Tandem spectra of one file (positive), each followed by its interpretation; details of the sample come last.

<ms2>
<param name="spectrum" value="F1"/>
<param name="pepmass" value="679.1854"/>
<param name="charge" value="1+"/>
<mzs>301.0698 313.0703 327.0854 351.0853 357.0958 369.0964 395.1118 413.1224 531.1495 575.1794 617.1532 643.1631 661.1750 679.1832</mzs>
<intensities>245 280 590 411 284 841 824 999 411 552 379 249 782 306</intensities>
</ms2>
C31H35O17+; most likely C31H34O17 as [M+H]+. No structure assigned. Class: Flavonoids. Estimated probability 0.99. RT 5.2 min.
Fragment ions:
  679.1832 C31H35O17+ (precursor)
  661.1750 C31H33O16+
  531.1495 C26H27O12+
  413.1224 C22H21O8+
  395.1118 C22H19O7+
  369.0964 C20H17O7+
  313.0703 C17H13O6+

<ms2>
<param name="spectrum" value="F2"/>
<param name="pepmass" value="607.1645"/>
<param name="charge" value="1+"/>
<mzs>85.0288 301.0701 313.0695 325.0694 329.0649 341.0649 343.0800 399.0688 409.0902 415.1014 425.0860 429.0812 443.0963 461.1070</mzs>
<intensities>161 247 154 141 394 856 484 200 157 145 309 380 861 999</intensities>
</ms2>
C28H31O15+; most likely C28H30O15 as [M+H]+. No structure assigned. Estimated probability 0.97. RT 5.2 min.
Fragment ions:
  461.1070 C22H21O11+
  429.0812 C21H17O10+
  425.0860 C22H17O9+
  341.0649 C18H13O7+
  301.0701 C16H13O6+
  85.0288 C4H5O2+

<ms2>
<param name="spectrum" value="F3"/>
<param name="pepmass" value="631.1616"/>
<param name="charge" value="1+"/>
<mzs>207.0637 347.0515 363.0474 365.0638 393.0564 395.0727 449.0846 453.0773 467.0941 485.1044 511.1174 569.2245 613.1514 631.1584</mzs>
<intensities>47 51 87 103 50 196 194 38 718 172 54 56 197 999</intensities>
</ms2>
No confident match or formula. RT 5.3 min.

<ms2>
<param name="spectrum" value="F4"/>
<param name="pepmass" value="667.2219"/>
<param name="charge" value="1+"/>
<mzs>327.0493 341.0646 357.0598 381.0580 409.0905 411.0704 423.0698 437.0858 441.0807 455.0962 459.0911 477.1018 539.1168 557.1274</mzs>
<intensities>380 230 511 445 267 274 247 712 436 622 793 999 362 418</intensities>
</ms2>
Unknown. RT 5.3 min.

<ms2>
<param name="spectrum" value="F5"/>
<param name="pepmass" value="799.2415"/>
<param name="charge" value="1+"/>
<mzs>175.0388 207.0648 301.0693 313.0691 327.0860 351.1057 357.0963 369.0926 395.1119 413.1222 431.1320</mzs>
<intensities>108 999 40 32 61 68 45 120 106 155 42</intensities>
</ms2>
C39H43O18+; most likely C39H42O18 as [M+H]+. No structure assigned. Estimated probability 0.99. RT 5.3 min.
Fragment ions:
  395.1119 C22H19O7+
  357.0963 C19H17O7+
  327.0860 C18H15O6+
  207.0648 C11H11O4+
  175.0388 C10H7O3+
Structure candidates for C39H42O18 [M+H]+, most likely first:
  COc1cc(-c2cc(=O)c3c(O)c(C4CC(O)C(O)C(C)O4)c(OC4OC(COC(=O)C=Cc5cc(OC)c(O)c(OC)c5)C(O)C(O)C4O)cc3o2)ccc1O (in silico) 0.12
  not listed 0.88

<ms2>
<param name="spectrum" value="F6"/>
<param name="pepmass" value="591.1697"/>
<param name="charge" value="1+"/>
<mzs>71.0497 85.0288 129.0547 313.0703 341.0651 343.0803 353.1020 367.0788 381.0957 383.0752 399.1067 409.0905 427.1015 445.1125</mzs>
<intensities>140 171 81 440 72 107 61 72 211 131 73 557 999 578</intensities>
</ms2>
C28H31O14+; most likely C28H30O14 as [M+H]+. No structure assigned. Class: Flavonoids. Estimated probability 0.93. RT 5.3 min.
Fragment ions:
  445.1125 C22H21O10+
  427.1015 C22H19O9+
  399.1067 C21H19O8+
  353.1020 C20H17O6+
  341.0651 C18H13O7+
  313.0703 C17H13O6+
  129.0547 C6H9O3+
  85.0288 C4H5O2+
  71.0497 C4H7O+
Structure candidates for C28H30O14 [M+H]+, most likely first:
  COc1cc(-c2cc(=O)c3c(O)c(C4OC(C)C(O)C(=O)C4OC4OC(C)C(O)C(O)C4O)c(O)cc3o2)ccc1O (in silico) 0.12
  not listed 0.88

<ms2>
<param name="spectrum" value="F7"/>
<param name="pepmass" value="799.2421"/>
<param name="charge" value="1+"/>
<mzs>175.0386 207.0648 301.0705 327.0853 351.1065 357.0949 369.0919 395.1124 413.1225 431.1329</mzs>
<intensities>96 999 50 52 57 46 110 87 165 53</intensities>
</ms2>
C39H43O18+; most likely C39H42O18 as [M+H]+. No structure assigned. Estimated probability 0.99. RT 5.3 min.
Fragment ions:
  431.1329 C22H23O9+
  413.1225 C22H21O8+
  395.1124 C22H19O7+
  301.0705 C16H13O6+
  207.0648 C11H11O4+
  175.0386 C10H7O3+
Structure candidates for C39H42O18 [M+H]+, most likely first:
  COc1cc(-c2cc(=O)c3c(O)c(C4CC(O)C(O)C(C)O4)c(OC4OC(COC(=O)C=Cc5cc(OC)c(O)c(OC)c5)C(O)C(O)C4O)cc3o2)ccc1O (in silico) 0.12
  not listed 0.88

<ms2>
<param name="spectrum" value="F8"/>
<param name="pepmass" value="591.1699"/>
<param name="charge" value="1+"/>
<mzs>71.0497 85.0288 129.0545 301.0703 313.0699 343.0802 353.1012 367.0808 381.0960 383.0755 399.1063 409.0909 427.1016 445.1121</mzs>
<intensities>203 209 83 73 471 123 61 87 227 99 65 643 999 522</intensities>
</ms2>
C28H31O14+; most likely C28H30O14 as [M+H]+. No structure assigned. Estimated probability 0.93. RT 5.3 min.
Fragment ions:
  445.1121 C22H21O10+
  427.1016 C22H19O9+
  383.0755 C20H15O8+
  367.0808 C20H15O7+
  301.0703 C16H13O6+
  129.0545 C6H9O3+
  85.0288 C4H5O2+
  71.0497 C4H7O+
Structure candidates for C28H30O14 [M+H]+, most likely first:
  COc1cc(-c2cc(=O)c3c(O)c(C4OC(C)C(O)C(=O)C4OC4OC(C)C(O)C(O)C4O)c(O)cc3o2)ccc1O (in silico) 0.12
  not listed 0.88

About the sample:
Source: Senna alexandrina
Acquired on: Orbitrap Fusion
Setting: botanical garden, adult live plants
Material: stem
Dataset: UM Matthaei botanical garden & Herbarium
Tags: Plant peptides
